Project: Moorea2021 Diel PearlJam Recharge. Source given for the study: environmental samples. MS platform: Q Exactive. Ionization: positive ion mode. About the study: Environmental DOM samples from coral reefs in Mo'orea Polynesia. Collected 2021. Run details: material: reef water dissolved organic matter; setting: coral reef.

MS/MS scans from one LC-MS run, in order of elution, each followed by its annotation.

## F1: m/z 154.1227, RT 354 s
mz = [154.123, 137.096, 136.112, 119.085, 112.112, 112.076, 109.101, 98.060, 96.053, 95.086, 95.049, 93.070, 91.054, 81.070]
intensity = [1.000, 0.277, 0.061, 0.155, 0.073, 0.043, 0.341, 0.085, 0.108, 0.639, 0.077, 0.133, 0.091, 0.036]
label = ["C9H16NO+ (precursor)", "C9H13O+ (NH3 lost)", "C9H14N+ (H2O lost)", "C9H11+ (H2O + NH3 lost)", "C7H14N+ (C2H2O lost)", "C6H10NO+ (C3H6 lost)", "C8H13+ (CH3NO lost)", "C5H8NO+ (C4H8 lost)", "", "C7H11+ (C2H5NO lost)", "C6H7O+ (C3H9N lost)", "C7H9+ (C2H7NO lost)", "C7H7+ (C2H9NO lost)", "C6H9+ (C3H7NO lost)"]
The ion is C9H16NO+.

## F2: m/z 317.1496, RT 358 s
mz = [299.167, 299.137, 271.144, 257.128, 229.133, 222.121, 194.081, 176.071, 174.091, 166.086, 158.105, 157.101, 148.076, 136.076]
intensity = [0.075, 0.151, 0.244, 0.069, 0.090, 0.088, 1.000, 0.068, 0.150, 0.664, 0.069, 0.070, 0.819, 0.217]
label = ["", "", "C16H19N2O2+ (CH2O2 lost)", "C15H17N2O2+ (C2H4O2 lost)", "C14H17N2O+ (C3H4O3 lost)", "", "C10H12NO3+", "C10H10NO2+", "C11H12NO+", "C9H12NO2+", "", "C12H13+", "C9H10NO+", "C8H10NO+"]
The ion is C17H21N2O4+.

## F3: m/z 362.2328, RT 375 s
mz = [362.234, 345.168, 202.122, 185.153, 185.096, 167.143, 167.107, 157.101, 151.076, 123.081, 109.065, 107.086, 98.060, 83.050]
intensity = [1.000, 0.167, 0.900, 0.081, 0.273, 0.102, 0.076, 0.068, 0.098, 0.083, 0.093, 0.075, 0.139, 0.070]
label = ["C21H32NO4+ (precursor)", "", "C13H16NO+", "C11H21O2+", "C13H13O+", "C11H19O+", "C10H15O2+", "C12H13+", "C9H11O2+", "C8H11O+", "C7H9O+", "C8H11+", "C5H8NO+", "C5H7O+"]
Likely formula C21H31NO4 ([M+H]+, ion C21H32NO4+).
